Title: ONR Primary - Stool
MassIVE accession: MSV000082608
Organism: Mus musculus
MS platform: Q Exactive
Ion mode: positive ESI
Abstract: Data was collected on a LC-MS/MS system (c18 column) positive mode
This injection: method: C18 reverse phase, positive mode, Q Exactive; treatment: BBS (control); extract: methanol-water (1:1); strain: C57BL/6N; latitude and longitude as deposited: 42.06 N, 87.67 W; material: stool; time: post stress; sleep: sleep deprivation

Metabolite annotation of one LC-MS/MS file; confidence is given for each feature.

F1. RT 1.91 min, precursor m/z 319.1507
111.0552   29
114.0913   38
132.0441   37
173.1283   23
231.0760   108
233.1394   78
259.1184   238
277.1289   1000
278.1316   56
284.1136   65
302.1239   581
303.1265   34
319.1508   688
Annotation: Tentative composition C14H19N6O3+. (p = 0.77).
Peaks:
- 231.0760 C12H11N2O3+ loss of C2H8N4
- 233.1394 C12H17N4O+ loss of C2H2N2O2
- 259.1184 C13H15N4O2+ loss of CH4N2O
- 277.1289 C13H17N4O3+ loss of CH2N2
- 284.1136 C14H14N5O2+ loss of H2O + NH3
- 302.1239 C14H16N5O3+ loss of NH3
- 319.1508 C14H19N6O3+ precursor

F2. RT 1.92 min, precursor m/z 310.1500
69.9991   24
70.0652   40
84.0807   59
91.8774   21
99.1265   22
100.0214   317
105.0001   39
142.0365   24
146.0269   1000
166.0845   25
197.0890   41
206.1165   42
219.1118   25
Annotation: Not annotated.

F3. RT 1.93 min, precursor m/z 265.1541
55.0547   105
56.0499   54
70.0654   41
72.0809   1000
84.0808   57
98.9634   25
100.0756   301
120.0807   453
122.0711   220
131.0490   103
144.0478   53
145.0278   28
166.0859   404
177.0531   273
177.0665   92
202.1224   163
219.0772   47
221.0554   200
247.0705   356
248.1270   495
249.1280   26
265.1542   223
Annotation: Composition C14H21N2O3+; not identified further. (p = 0.99).
Peaks:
- 55.0547 C4H7+
- 56.0499 C3H6N+
- 70.0654 C4H8N+ loss of C10H13NO3
- 72.0809 C4H10N+ loss of C10H11NO3
- 84.0808 C5H10N+ loss of C9H11NO3
- 100.0756 C5H10NO+ loss of C9H11NO2
- 120.0807 C8H10N+ loss of C6H11NO3
- 131.0490 C9H7O+ loss of C5H14N2O2
- 166.0859 C9H12NO2+ loss of C5H9NO
- 177.0665 C9H9N2O2+ loss of C5H12O
- 202.1224 C13H16NO+ loss of CH5NO2
- 248.1270 C14H18NO3+ loss of NH3
- 265.1542 C14H21N2O3+ precursor

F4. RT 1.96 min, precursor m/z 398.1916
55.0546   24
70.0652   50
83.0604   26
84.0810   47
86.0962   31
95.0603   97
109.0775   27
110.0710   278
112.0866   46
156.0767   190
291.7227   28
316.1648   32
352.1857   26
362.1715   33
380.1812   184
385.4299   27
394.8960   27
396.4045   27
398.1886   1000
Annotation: Unassigned.

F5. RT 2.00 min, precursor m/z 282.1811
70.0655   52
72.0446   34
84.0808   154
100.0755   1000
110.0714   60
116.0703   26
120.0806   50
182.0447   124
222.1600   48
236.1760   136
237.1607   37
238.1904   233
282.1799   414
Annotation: Composition C14H24N3O3+; not identified further. (p = 0.98).
Peaks:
- 70.0655 C4H8N+
- 84.0808 C5H10N+ loss of C9H14N2O3
- 100.0755 C5H10NO+ loss of C9H14N2O2
- 110.0714 C5H8N3+ loss of C9H16O3
- 120.0806 C8H10N+ loss of C6H14N2O3
- 222.1600 C12H20N3O+ loss of C2H4O2
- 236.1760 C13H22N3O+ loss of CH2O2
- 238.1904 C13H24N3O+ loss of CO2
- 282.1799 C14H24N3O3+ precursor

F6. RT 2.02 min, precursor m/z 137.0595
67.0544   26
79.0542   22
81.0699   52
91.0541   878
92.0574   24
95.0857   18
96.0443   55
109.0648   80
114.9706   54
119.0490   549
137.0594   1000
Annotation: Phenylacetic acid, C8H8O2, [M+H]+, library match (level 2). SMILES C(C(=O)O)c1ccccc1 Isomers are not excluded.
Peaks:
- 67.0544 C5H7+ loss of C3H2O2
- 81.0699 C6H9+ loss of C2O2
- 91.0541 C7H7+ benzyl/tropylium
- 109.0648 C7H9O+ loss of CO
- 119.0490 C8H7O+ loss of H2O
- 137.0594 C8H9O2+ precursor

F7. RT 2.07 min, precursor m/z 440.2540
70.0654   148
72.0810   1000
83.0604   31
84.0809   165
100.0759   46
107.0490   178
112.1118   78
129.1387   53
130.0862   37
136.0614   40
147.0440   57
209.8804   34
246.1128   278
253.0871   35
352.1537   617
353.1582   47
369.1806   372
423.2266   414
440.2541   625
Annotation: Formula only (level 4): ion C25H34N3O4+; adduct uncertain.
Peaks:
- 70.0654 C4H8N+
- 72.0810 C4H10N+
- 84.0809 C5H10N+
- 100.0759 C5H10NO+
- 107.0490 C7H7O+
- 112.1118 C7H14N+
- 129.1387 C7H17N2+
- 147.0440 C9H7O2+
- 246.1128 C14H16NO3+ loss of C11H18N2O
- 352.1537 C21H22NO4+ loss of C4H12N2
- 369.1806 C21H25N2O4+ loss of C4H9N
- 423.2266 C25H31N2O4+ loss of NH3
- 440.2541 C25H34N3O4+ precursor

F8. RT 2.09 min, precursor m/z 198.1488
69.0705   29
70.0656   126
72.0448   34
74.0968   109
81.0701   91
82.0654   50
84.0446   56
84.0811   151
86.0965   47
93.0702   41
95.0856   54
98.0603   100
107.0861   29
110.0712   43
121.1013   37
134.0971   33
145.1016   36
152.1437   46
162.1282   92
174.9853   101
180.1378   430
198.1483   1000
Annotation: Composition C11H20NO2+; not identified further. (p = 0.98).
Peaks:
- 69.0705 C5H9+ loss of C6H11NO2
- 70.0656 C4H8N+ loss of C7H12O2
- 72.0448 C3H6NO+ loss of C8H14O
- 74.0968 C4H12N+ loss of C7H8O2
- 81.0701 C6H9+ loss of C5H11NO2
- 82.0654 C5H8N+ loss of C6H12O2
- 84.0446 C4H6NO+ loss of C7H14O
- 84.0811 C5H10N+ loss of C6H10O2
- 86.0965 C5H12N+ loss of C6H8O2
- 93.0702 C7H9+ loss of C4H11NO2
- 95.0856 C7H11+ loss of C4H9NO2
- 98.0603 C5H8NO+ loss of C6H12O
- 107.0861 C8H11+ loss of C3H9NO2
- 121.1013 C9H13+ loss of C2H7NO2
- 134.0971 C9H12N+ loss of C2H8O2
- 145.1016 C11H13+ loss of 2 H2O + NH3
- 152.1437 C10H18N+ loss of CH2O2
- 162.1282 C11H16N+ loss of 2 H2O
- 180.1378 C11H18NO+ loss of H2O
- 198.1483 C11H20NO2+ precursor

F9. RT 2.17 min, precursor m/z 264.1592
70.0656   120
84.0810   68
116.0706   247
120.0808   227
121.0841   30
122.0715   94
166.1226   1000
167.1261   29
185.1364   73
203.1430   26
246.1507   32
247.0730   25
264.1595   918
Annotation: Tentative composition C15H22NO3+. (p = 0.80).
Peaks:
- 70.0656 C4H8N+ loss of C11H14O3
- 84.0810 C5H10N+ loss of C10H12O3
- 116.0706 C5H10NO2+ loss of C10H12O
- 120.0808 C8H10N+ loss of C7H12O3
- 166.1226 C10H16NO+ loss of C5H6O2
- 264.1595 C15H22NO3+ precursor

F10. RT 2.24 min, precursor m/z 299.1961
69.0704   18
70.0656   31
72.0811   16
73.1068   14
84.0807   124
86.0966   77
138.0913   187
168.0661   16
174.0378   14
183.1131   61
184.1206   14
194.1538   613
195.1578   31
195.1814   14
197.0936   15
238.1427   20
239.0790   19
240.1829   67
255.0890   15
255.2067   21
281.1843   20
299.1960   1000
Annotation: Tentative composition C15H27N2O4+. (p = 0.89).
Peaks:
- 70.0656 C4H8N+
- 84.0807 C5H10N+
- 86.0966 C5H12N+
- 138.0913 C8H12NO+ loss of C7H15NO3
- 183.1131 C9H15N2O2+ loss of C6H12O2
- 194.1538 C12H20NO+ loss of C3H7NO3
- 299.1960 C15H27N2O4+ precursor

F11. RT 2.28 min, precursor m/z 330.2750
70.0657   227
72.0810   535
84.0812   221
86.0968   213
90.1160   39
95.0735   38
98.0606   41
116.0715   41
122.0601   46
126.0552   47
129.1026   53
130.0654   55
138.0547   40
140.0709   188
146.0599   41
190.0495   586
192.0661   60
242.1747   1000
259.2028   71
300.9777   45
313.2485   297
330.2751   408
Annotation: Ion C17H36N3O3+, likely [M+H]+ of C17H35N3O3; structure open. (p = 0.92).
Structure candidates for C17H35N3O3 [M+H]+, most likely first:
- 0.14 NCCCCNCCCNC(=O)CCCCCCCCC(=O)O (in silico)
- 0.07 NCCCNCCCCNC(=O)CCCCCCCCC(=O)O (in silico)
- 0.79 something else
Peaks:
- 70.0657 C4H8N+
- 72.0810 C4H10N+
- 84.0812 C5H10N+
- 86.0968 C5H12N+
- 98.0606 C5H8NO+
- 116.0715 C5H10NO2+
- 122.0601 C7H8NO+
- 126.0552 C6H8NO2+
- 129.1026 C6H13N2O+
- 130.0654 C9H8N+
- 140.0709 C7H10NO2+ loss of C10H26N2O
- 146.0599 C9H8NO+ loss of C8H28N2O2
- 242.1747 C13H24NO3+ loss of C4H12N2
- 313.2485 C17H33N2O3+ loss of NH3
- 330.2751 C17H36N3O3+ precursor

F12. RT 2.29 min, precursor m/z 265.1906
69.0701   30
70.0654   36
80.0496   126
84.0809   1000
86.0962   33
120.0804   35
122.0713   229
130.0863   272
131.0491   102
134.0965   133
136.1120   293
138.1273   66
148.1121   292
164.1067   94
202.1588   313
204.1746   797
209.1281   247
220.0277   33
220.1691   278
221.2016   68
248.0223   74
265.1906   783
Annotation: Tentative composition C15H25N2O2+. (p = 0.79).
Peaks:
- 80.0496 C5H6N+ loss of C10H19NO2
- 84.0809 C5H10N+ loss of C10H15NO2
- 130.0863 C6H12NO2+ loss of C9H13N
- 131.0491 C9H7O+ loss of C6H18N2O
- 134.0965 C9H12N+ loss of C6H13NO2
- 136.1120 C9H14N+ loss of C6H11NO2
- 138.1273 C9H16N+ loss of C6H9NO2
- 148.1121 C10H14N+ loss of C5H11NO2
- 164.1067 C10H14NO+ loss of C5H11NO
- 202.1588 C14H20N+ loss of CH5NO2
- 204.1746 C14H22N+ loss of CH3NO2
- 209.1281 C11H17N2O2+ loss of C4H8
- 220.1691 C14H22NO+ loss of CH3NO
- 221.2016 C14H25N2+ loss of CO2
- 265.1906 C15H25N2O2+ precursor

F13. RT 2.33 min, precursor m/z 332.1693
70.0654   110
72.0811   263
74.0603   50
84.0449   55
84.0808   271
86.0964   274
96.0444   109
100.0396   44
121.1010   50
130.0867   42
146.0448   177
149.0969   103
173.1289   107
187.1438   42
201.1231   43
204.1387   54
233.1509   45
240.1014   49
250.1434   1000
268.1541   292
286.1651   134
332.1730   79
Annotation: Composition C15H26NO7+; not identified further. (p = 1.00).
Peaks:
- 70.0654 C4H8N+
- 72.0811 C4H10N+
- 74.0603 C3H8NO+
- 84.0449 C4H6NO+
- 84.0808 C5H10N+
- 86.0964 C5H12N+
- 96.0444 C5H6NO+
- 100.0396 C4H6NO2+
- 121.1010 C9H13+
- 130.0867 C6H12NO2+
- 146.0448 C5H8NO4+ loss of C10H18O3
- 149.0969 C10H13O+ loss of C5H13NO6
- 204.1387 C13H18NO+ loss of C2H8O6
- 250.1434 C14H20NO3+ loss of CH6O4
- 268.1541 C14H22NO4+ loss of CH2O2 + H2O
- 286.1651 C14H24NO5+ loss of CH2O2
- 332.1730 C15H26NO7+ precursor

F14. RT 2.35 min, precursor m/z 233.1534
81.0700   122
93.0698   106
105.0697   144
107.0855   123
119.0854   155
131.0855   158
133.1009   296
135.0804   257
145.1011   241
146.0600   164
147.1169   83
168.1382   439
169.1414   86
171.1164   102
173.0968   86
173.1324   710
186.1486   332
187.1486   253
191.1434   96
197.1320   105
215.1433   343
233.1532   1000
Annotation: Composition C15H21O2+; not identified further. (p = 1.00).
Peaks:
- 81.0700 C6H9+ loss of C9H12O2
- 93.0698 C7H9+ loss of C8H12O2
- 105.0697 C8H9+ loss of C7H12O2
- 107.0855 C8H11+ loss of C7H10O2
- 119.0854 C9H11+ loss of C6H10O2
- 131.0855 C10H11+ loss of C5H10O2
- 133.1009 C10H13+ loss of C5H8O2
- 135.0804 C9H11O+ loss of C6H10O
- 145.1011 C11H13+ loss of C4H8O2
- 147.1169 C11H15+ loss of C4H6O2
- 171.1164 C13H15+ loss of C2H6O2
- 173.0968 C12H13O+ loss of C3H8O
- 173.1324 C13H17+ loss of C2H4O2
- 187.1486 C14H19+ loss of CH2O2
- 191.1434 C13H19O+ loss of C2H2O
- 197.1320 C15H17+ loss of 2 H2O
- 215.1433 C15H19O+ loss of H2O
- 233.1532 C15H21O2+ precursor

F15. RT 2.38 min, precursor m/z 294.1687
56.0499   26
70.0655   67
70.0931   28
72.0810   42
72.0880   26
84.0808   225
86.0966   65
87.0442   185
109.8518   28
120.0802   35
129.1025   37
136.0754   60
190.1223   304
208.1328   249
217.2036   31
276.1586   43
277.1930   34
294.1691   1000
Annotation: Composition C16H24NO4+; not identified further. (p = 0.98).
Peaks:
- 56.0499 C3H6N+
- 70.0655 C4H8N+
- 72.0810 C4H10N+
- 84.0808 C5H10N+
- 86.0966 C5H12N+
- 87.0442 C4H7O2+
- 120.0802 C8H10N+ loss of C8H14O4
- 136.0754 C8H10NO+ loss of C8H14O3
- 190.1223 C12H16NO+ loss of C4H8O3
- 208.1328 C12H18NO2+ loss of C4H6O2
- 276.1586 C16H22NO3+ loss of H2O
- 294.1691 C16H24NO4+ precursor

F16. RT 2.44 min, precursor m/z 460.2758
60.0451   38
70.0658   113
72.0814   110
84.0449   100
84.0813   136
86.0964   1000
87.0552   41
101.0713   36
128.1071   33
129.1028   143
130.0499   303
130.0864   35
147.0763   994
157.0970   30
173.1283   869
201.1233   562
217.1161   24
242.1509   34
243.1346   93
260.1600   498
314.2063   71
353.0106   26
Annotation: Ion C20H38N5O7+, likely [M+H]+ of C20H37N5O7; structure open. (p = 0.98).
Peaks:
- 70.0658 C4H8N+
- 72.0814 C4H10N+
- 84.0449 C4H6NO+
- 84.0813 C5H10N+
- 86.0964 C5H12N+
- 87.0552 C3H7N2O+
- 129.1028 C6H13N2O+
- 130.0499 C5H8NO3+
- 147.0763 C5H11N2O3+
- 173.1283 C8H17N2O2+
- 201.1233 C9H17N2O3+
- 243.1346 C11H19N2O4+
- 260.1600 C11H22N3O4+
- 314.2063 C15H28N3O4+ loss of C5H10N2O3

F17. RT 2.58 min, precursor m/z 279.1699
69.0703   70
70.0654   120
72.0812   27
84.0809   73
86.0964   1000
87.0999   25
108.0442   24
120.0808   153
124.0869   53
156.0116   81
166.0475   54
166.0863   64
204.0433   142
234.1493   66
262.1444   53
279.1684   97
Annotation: Ion C15H23N2O3+, likely [M+H]+ of C15H22N2O3; structure open. (p = 0.95).
Structure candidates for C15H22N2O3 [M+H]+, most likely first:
- 0.16 H-Ile-Phe, CCC(C)C(N)C(=O)NC(Cc1ccccc1)C(=O)O
- 0.12 H-Leu-Phe-OH, CC(C)CC(N)C(=O)NC(Cc1ccccc1)C(=O)O
- 0.72 something else
Peaks:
- 69.0703 C5H9+
- 70.0654 C4H8N+
- 84.0809 C5H10N+ loss of C10H13NO3
- 86.0964 C5H12N+ loss of C10H11NO3
- 120.0808 C8H10N+ loss of C7H13NO3
- 166.0863 C9H12NO2+ loss of C6H11NO
- 234.1493 C14H20NO2+ loss of CH3NO
- 262.1444 C15H20NO3+ loss of NH3
- 279.1684 C15H23N2O3+ precursor

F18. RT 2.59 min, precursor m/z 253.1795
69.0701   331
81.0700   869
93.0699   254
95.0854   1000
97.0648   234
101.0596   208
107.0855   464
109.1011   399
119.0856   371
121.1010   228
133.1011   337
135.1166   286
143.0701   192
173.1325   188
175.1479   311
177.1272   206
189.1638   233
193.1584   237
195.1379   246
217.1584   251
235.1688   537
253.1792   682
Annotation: Ion C15H25O3+, likely [M+H]+ of C15H24O3; structure open. (p = 0.73).
Peaks:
- 69.0701 C5H9+ loss of C10H16O3
- 81.0700 C6H9+ loss of C9H16O3
- 93.0699 C7H9+ loss of C8H16O3
- 95.0854 C7H11+ loss of C8H14O3
- 97.0648 C6H9O+ loss of C9H16O2
- 101.0596 C5H9O2+ loss of C10H16O
- 107.0855 C8H11+ loss of C7H14O3
- 109.1011 C8H13+ loss of C7H12O3
- 119.0856 C9H11+ loss of C6H14O3
- 121.1010 C9H13+ loss of C6H12O3
- 133.1011 C10H13+ loss of C5H12O3
- 135.1166 C10H15+ loss of C5H10O3
- 143.0701 C7H11O3+ loss of C8H14
- 173.1325 C13H17+ loss of C2H8O3
- 175.1479 C13H19+ loss of C2H6O3
- 177.1272 C12H17O+ loss of C3H8O2
- 189.1638 C14H21+ loss of CH2O2 + H2O
- 193.1584 C13H21O+ loss of C2H4O2
- 195.1379 C12H19O2+ loss of C3H6O
- 217.1584 C15H21O+ loss of 2 H2O
- 235.1688 C15H23O2+ loss of H2O
- 253.1792 C15H25O3+ precursor

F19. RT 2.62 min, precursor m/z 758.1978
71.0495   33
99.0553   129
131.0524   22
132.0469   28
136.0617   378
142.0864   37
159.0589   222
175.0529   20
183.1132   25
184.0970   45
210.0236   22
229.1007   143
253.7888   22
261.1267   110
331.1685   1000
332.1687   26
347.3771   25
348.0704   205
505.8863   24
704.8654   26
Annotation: Composition C25H42N7O14P2S+; not identified further. Likely class: Fatty Acyls. (p = 0.94).
Peaks:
- 99.0553 C4H7N2O+
- 136.0617 C5H6N5+
- 159.0589 C6H11N2OS+

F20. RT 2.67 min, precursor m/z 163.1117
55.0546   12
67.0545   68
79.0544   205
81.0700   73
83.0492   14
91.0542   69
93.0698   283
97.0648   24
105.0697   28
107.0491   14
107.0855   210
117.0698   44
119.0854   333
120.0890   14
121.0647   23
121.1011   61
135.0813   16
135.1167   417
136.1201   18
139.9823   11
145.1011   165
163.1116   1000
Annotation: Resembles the [M+H-H2O]+ spectrum of 3-(2-methylpropyl)-3a,4,5,6-tetrahydro-2-benzofuran-1(3h)-one (CC(C)CC1OC(=O)C2=CCCCC21, m/z 177.1274); the precursor differs by -CH2. Ion formula C11H15O+. The formula is firmer than the structure.
Peaks:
- 55.0546 C4H7+ loss of C7H8O
- 67.0545 C5H7+ loss of C6H8O
- 79.0544 C6H7+ loss of C5H8O
- 81.0700 C6H9+ loss of C5H6O
- 83.0492 C5H7O+ loss of C6H8
- 91.0542 C7H7+ loss of C4H8O
- 93.0698 C7H9+ loss of C4H6O
- 97.0648 C6H9O+ loss of C5H6
- 105.0697 C8H9+ loss of C3H6O
- 107.0491 C7H7O+ loss of C4H8
- 107.0855 C8H11+ loss of C3H4O
- 117.0698 C9H9+ loss of C2H6O
- 119.0854 C9H11+ loss of C2H4O
- 121.0647 C8H9O+ loss of C3H6
- 121.1011 C9H13+ loss of C2H2O
- 135.0813 C9H11O+ loss of C2H4
- 135.1167 C10H15+ loss of CO
- 145.1011 C11H13+ loss of H2O
- 163.1116 C11H15O+ precursor

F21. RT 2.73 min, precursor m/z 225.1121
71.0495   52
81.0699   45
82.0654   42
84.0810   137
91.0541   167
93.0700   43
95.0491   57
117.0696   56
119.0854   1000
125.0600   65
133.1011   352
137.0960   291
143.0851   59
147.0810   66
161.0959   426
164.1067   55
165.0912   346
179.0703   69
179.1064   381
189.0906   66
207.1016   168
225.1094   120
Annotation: Level 4: C12H16O4 | [M+H]+.
Peaks:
- 71.0495 C4H7O+ loss of C8H10O3
- 81.0699 C6H9+ loss of C6H8O4
- 91.0541 C7H7+ loss of C5H10O4
- 93.0700 C7H9+ loss of C5H8O4
- 95.0491 C6H7O+ loss of C6H10O3
- 117.0696 C9H9+ loss of C3H8O4
- 119.0854 C9H11+ loss of C3H6O4
- 125.0600 C7H9O2+ loss of C5H8O2
- 133.1011 C10H13+ loss of C2H4O4
- 137.0960 C9H13O+ loss of C3H4O3
- 143.0851 C11H11+ loss of CH6O4
- 147.0810 C10H11O+ loss of C2H6O3
- 161.0959 C11H13O+ loss of CH2O2 + H2O
- 165.0912 C10H13O2+ loss of C2H4O2
- 179.0703 C10H11O3+ loss of C2H6O
- 179.1064 C11H15O2+ loss of CH2O2
- 189.0906 C12H13O2+ loss of 2 H2O
- 207.1016 C12H15O3+ loss of H2O
- 225.1094 C12H17O4+ precursor

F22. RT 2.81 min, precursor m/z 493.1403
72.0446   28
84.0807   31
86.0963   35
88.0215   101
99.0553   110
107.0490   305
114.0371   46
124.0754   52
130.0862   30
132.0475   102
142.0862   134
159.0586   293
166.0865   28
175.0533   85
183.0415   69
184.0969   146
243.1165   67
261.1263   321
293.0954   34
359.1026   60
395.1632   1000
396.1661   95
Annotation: Ion C19H30N2O9PS+, likely [M+H]+ of C19H29N2O9PS; structure open. Likely class: Carboxylic acids and derivatives. (p = 0.90).
Structure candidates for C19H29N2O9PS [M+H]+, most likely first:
- 0.19 CC(C)(COP(=O)(O)O)C(O)C(=O)NCCC(=O)NCCSC(=O)Cc1ccc(O)cc1 (in silico)
- 0.81 something else
Peaks:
- 88.0215 C3H6NS+
- 99.0553 C4H7N2O+
- 107.0490 C7H7O+
- 114.0371 C5H8NS+
- 124.0754 C7H10NO+
- 132.0475 C5H10NOS+
- 142.0862 C7H12NO2+
- 159.0586 C6H11N2OS+
- 183.0415 C5H12O5P+
- 184.0969 C9H14NO3+
- 359.1026 C11H24N2O7PS+ loss of C8H6O2
- 395.1632 C19H27N2O5S+ loss of H3PO4

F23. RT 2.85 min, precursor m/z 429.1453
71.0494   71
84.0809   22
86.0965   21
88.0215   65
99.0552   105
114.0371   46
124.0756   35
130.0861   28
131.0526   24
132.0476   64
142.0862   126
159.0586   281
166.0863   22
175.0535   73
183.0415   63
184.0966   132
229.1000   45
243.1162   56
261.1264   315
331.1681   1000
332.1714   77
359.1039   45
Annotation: Ion C15H30N2O8PS+, likely [M+H]+ of C15H29N2O8PS; structure open. (p = 0.96).
Structure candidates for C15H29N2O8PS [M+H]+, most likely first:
- 0.48 butanoyl-4'-phosphopantetheine, CCCC(=O)SCCNC(=O)CCNC(=O)C(O)C(C)(C)COP(=O)(O)O
- 0.52 something else
Peaks:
- 71.0494 C4H7O+
- 88.0215 C3H6NS+
- 99.0552 C4H7N2O+
- 114.0371 C5H8NS+
- 132.0476 C5H10NOS+
- 142.0862 C7H12NO2+
- 159.0586 C6H11N2OS+
- 183.0415 C5H12O5P+
- 184.0966 C9H14NO3+
- 229.1000 C10H17N2O2S+
- 243.1162 C11H19N2O2S+ loss of C4H11O6P
- 261.1264 C11H21N2O3S+ loss of C4H9O5P
- 331.1681 C15H27N2O4S+ loss of H3PO4
- 359.1039 C11H24N2O7PS+ loss of C4H6O

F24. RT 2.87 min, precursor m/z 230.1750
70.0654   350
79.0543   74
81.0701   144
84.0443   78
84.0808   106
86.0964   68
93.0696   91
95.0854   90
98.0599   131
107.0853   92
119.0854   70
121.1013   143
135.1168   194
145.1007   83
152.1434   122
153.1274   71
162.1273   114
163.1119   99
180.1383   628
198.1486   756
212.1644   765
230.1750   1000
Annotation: Composition C12H24NO3+; not identified further. (p = 0.98).
Peaks:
- 70.0654 C4H8N+ loss of C8H16O3
- 79.0543 C6H7+ loss of C6H17NO3
- 81.0701 C6H9+ loss of C6H15NO3
- 84.0443 C4H6NO+ loss of C8H18O2
- 84.0808 C5H10N+ loss of C7H14O3
- 86.0964 C5H12N+ loss of C7H12O3
- 93.0696 C7H9+ loss of C5H15NO3
- 95.0854 C7H11+ loss of C5H13NO3
- 98.0599 C5H8NO+ loss of C7H16O2
- 107.0853 C8H11+ loss of C4H13NO3
- 119.0854 C9H11+ loss of C3H13NO3
- 121.1013 C9H13+ loss of C3H11NO3
- 135.1168 C10H15+ loss of C2H9NO3
- 145.1007 C11H13+ loss of CH11NO3
- 152.1434 C10H18N+ loss of C2H6O3
- 153.1274 C10H17O+ loss of C2H7NO2
- 162.1273 C11H16N+ loss of CH8O3
- 163.1119 C11H15O+ loss of CH9NO2
- 180.1383 C11H18NO+ loss of CH6O2
- 198.1486 C11H20NO2+ loss of CH4O
- 212.1644 C12H22NO2+ loss of H2O
- 230.1750 C12H24NO3+ precursor

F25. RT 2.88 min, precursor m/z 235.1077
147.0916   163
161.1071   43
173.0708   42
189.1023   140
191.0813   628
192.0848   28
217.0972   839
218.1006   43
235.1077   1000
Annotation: Composition C12H15N2O3+; not identified further. (p = 1.00).
Peaks:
- 147.0916 C9H11N2+ loss of C3H4O3
- 161.1071 C10H13N2+ loss of C2H2O3
- 173.0708 C10H9N2O+ loss of C2H6O2
- 189.1023 C11H13N2O+ loss of CH2O2
- 191.0813 C10H11N2O2+ loss of C2H4O
- 217.0972 C12H13N2O2+ loss of H2O
- 235.1077 C12H15N2O3+ precursor
